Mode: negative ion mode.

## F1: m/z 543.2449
> 15 %: [543.244 [C26H39O12- precursor], 59.014 [C2H3O2-]]
≤ 15 %: [526.238, 525.234 [C26H37O11- loss of H2O], 499.256 [C25H39O10- loss of CO2], 497.240 [C25H37O10- loss of CH2O2], 363.180, 345.169, 335.186 [C19H27O5-], 319.191 [C19H27O4-], 317.176 [C19H25O4-], 301.181 [C19H25O3-], 291.197 [C18H27O3-], 273.186 [C18H25O2-], 257.155 [C17H21O2-], 181.087 [C10H13O3-], 179.056 [C6H11O6-], 161.045 [C6H9O5-], 160.040, 119.035 [C4H7O4-], 113.061 [C6H9O2-], 113.024 [C5H5O3-], 101.024 [C4H5O3-], 99.009 [C4H3O3-], 95.014 [C5H3O2-], 89.024 [C3H5O3-], 87.009 [C3H3O3-], 85.029 [C4H5O2-], 83.014 [C4H3O2-], 73.029 [C3H5O2-], 72.993 [C2HO3-], 71.014 [C3H3O2-], 61.988, 58.006, 57.034 [C3H5O-], 55.019 [C3H3O-]]
Best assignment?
Composition C26H39O12-; not identified further. Estimated probability 1.00. CE 27.5.

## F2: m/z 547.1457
> 15 %: [353.088 [C16H17O9- loss of C10H10O4], 179.035 [C9H7O4-], 173.045 [C7H9O5-], 135.045 [C8H7O2-], 113.061 [C6H9O2-], 93.035 [C6H5O-]]
≤ 15 %: [547.145 [C26H27O13- precursor], 397.092, 389.218, 373.094, 369.134, 341.066, 293.046, 277.051 [C17H9O4-], 191.056 [C7H11O6-], 174.049, 161.045, 157.050, 155.035 [C7H7O4-], 139.040, 137.024 [C7H5O3-], 115.040, 113.025, 111.045 [C6H7O2-], 109.029, 101.024, 89.024 [C3H5O3-], 85.066 [C5H9O-], 85.029 [C4H5O2-], 71.014 [C3H3O2-], 67.019 [C4H3O-], 61.988, 59.014 [C2H3O2-]]
What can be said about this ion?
Composition C26H27O13-; not identified further. Class: Organooxygen compounds. Estimated probability 0.97. CE 27.5.

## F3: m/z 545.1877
> 15 %: [401.145 [C18H25O10- loss of C6H8O4], 125.025 [C6H5O3-], 101.024 [C4H5O3-], 99.045 [C5H7O2-], 96.960, 89.024 [C3H5O3-], 71.014 [C3H3O2-], 59.014 [C2H3O2-], 57.034 [C3H5O-]]
≤ 15 %: [545.187 [C24H33O14- precursor], 447.093 [C21H19O11- loss of C3H14O3], 443.157 [C20H27O11- loss of C4H6O3], 402.150, 397.172, 383.134, 327.050, 283.098 [C17H15O4-], 269.103 [C13H17O6-], 267.067, 173.046, 161.046 [C6H9O5-], 149.046 [C5H9O5-], 143.035 [C6H7O4-], 131.035 [C5H7O4-], 121.029, 113.025 [C5H5O3-], 111.009 [C5H3O3-], 109.030, 103.004, 99.009 [C4H3O3-], 87.009 [C3H3O3-], 85.029 [C4H5O2-], 83.014 [C4H3O2-], 73.029 [C3H5O2-], 69.035, 61.988]
Identity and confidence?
Likely formula C24H34O14 ([M-H]-, ion C24H33O14-). Estimated probability 0.97. CE 27.5.

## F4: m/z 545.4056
> 15 %: [471.369 [C27H51O6- loss of C3H6O2], 453.359 [C27H49O5- loss of C3H8O3], 397.331, 379.321, 335.332 [C23H43O-], 91.040 [C3H7O3-], 89.024 [C3H5O3-], 59.014 [C2H3O2-]]
≤ 15 %: [516.775, 477.808, 472.375, 398.338, 336.335, 333.316, 276.083, 98.091, 72.993, 71.014 [C3H3O2-]]
Which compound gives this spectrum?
Composition C30H57O8-; not identified further. Class: Glycerolipids. Estimated probability 1.00. CE 27.5.

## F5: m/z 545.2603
> 15 %: [545.260 [C26H41O12- precursor], 503.250 [C24H39O11- loss of C2H2O], 371.207 [C19H31O7- loss of C7H10O5], 113.024 [C5H5O3-], 101.024 [C4H5O3-], 85.030 [C4H5O2-], 73.029 [C3H5O2-], 71.014 [C3H3O2-], 59.014 [C2H3O2-]]
≤ 15 %: [504.254, 485.238, 413.218 [C21H33O8- loss of C5H8O4], 353.196, 305.175, 209.154 [C13H21O2-], 161.046 [C6H9O5-], 159.030, 143.035, 125.025, 119.035, 99.009 [C4H3O3-], 95.014, 89.024 [C3H5O3-], 87.009, 83.014 [C4H3O2-], 72.993, 61.988, 57.034 [C3H5O-], 55.019]
Identity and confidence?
Composition C26H41O12-; not identified further. Estimated probability 0.99. CE 27.5.

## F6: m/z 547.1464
> 15 %: [373.093 [C19H17O8- loss of C7H10O5], 329.103 [C18H17O6-], 285.113 [C17H17O4-], 270.089 [C16H14O4-•], 191.056 [C7H11O6-], 173.045 [C7H9O5-], 161.061 [C10H9O2-], 133.029 [C8H5O2-], 122.037 [C7H6O2-•], 109.030 [C6H5O2-], 96.960, 93.035 [C6H5O-], 85.030 [C4H5O2-], 71.014 [C3H3O2-], 61.988, 59.014 [C2H3O2-]]
≤ 15 %: [547.149 [C26H27O13- precursor], 297.077 [C17H13O5-], 269.081, 257.082 [C15H13O4-], 255.066 [C15H11O4-], 243.066 [C14H11O4-], 242.059 [C14H10O4-•], 219.067 [C12H11O4-], 187.040 [C11H7O3-], 147.045 [C9H7O2-], 137.025 [C7H5O3-], 135.045 [C8H7O2-], 129.019 [C5H5O4-], 124.017, 115.004 [C4H3O4-], 113.025 [C5H5O3-], 111.045 [C6H7O2-], 101.024 [C4H5O3-], 89.024 [C3H5O3-], 87.009 [C3H3O3-]]
What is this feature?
Composition C26H27O13-; not identified further. Class: Organooxygen compounds. Estimated probability 0.99. CE 27.5.

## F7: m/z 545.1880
> 15 %: [447.093 [C21H19O11- loss of C3H14O3], 401.145 [C18H25O10- loss of C6H8O4], 327.051, 125.025 [C6H5O3-], 113.025 [C5H5O3-], 101.024 [C4H5O3-], 99.045 [C5H7O2-], 96.960, 89.024 [C3H5O3-], 85.030 [C4H5O2-], 71.014 [C3H3O2-], 59.014 [C2H3O2-], 57.034 [C3H5O-]]
≤ 15 %: [545.187 [C24H33O14- precursor], 443.154, 402.148, 383.132, 371.076, 357.062, 297.039, 283.098 [C17H15O4-], 269.103 [C13H17O6-], 268.075, 267.067 [C16H11O4-], 191.056 [C7H11O6-], 173.046 [C7H9O5-], 161.046 [C6H9O5-], 149.046 [C5H9O5-], 143.035 [C6H7O4-], 135.045 [C8H7O2-], 131.035 [C5H7O4-], 111.009 [C5H3O3-], 99.009 [C4H3O3-], 83.014 [C4H3O2-], 73.029 [C3H5O2-], 61.988]
What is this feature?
Likely formula C24H34O14 ([M-H]-, ion C24H33O14-). Estimated probability 0.97. CE 27.5.

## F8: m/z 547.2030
> 15 %: [88.988 [C2HO4-], 59.014 [C2H3O2-]]
≤ 15 %: [487.295, 369.133, 113.024, 101.024, 88.040, 85.030, 71.014, 61.988, 60.993 [CHO3-]]
Which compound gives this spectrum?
Composition C24H35O14-; not identified further. Estimated probability 0.98. CE 27.5.

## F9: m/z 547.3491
> 15 %: [505.338 [C26H49O9- loss of C2H2O], 487.328 [C26H47O8- loss of C2H4O2], 71.014 [C3H3O2-], 61.988, 59.014 [C2H3O2-]]
≤ 15 %: [488.336, 161.046 [C6H9O5-], 143.035, 125.025, 119.035, 113.025 [C5H5O3-], 101.024 [C4H5O3-], 99.009, 95.014, 89.025 [C3H5O3-], 87.009, 85.030 [C4H5O2-], 83.014 [C4H3O2-], 73.029 [C3H5O2-]]
Which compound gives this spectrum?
Composition C28H51O10-; not identified further. Estimated probability 0.99. CE 27.5.

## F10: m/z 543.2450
> 15 %: [191.056 [C7H11O6-], 149.046 [C5H9O5-], 131.035 [C5H7O4-], 101.025 [C4H5O3-], 89.024 [C3H5O3-], 71.014 [C3H3O2-], 61.988, 59.014 [C2H3O2-]]
≤ 15 %: [536.704, 483.222, 311.099, 161.045, 151.077, 139.040, 125.024 [C6H5O3-], 119.035 [C4H7O4-], 113.025 [C5H5O3-], 109.029, 99.009, 88.988, 87.009 [C3H3O3-], 85.030 [C4H5O2-], 83.014, 73.030 [C3H5O2-], 72.993 [C2HO3-], 58.006]
What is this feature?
Composition C26H39O12-; not identified further. Estimated probability 0.99. CE 27.5.

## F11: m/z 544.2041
> 15 %: [209.030 [C6H9O8-], 85.030 [C4H5O2-]]
≤ 15 %: [371.061, 191.020 [C6H7O7-], 173.046, 147.030, 135.046 [C8H7O2-], 133.015 [C4H5O5-], 129.019, 89.025 [C3H5O3-], 87.009, 72.993, 71.014 [C3H3O2-], 59.014, 57.034 [C3H5O-]]
What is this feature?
The ion is best explained as C24H34NO13-. CE 27.5.

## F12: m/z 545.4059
> 15 %: [471.369 [C27H51O6- loss of C3H6O2], 453.358 [C27H49O5- loss of C3H8O3], 397.332 [C24H45O4- loss of C6H12O4], 379.322 [C24H43O3- loss of C6H14O5], 335.332 [C23H43O-], 91.040 [C3H7O3-], 89.024 [C3H5O3-], 59.014 [C2H3O2-]]
≤ 15 %: [472.372, 454.361, 398.334, 380.324, 353.343, 336.335, 72.993, 71.014 [C3H3O2-], 58.006]
Identity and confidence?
Composition C30H57O8-; not identified further. Class: Glycerolipids. Estimated probability 1.00. CE 27.5.

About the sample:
Study organism: Tamarindus indica
Mass spectrometer: Q Exactive
Project: Reference metabolome of Tamarindus indica, several tissues, redundant spectra removed
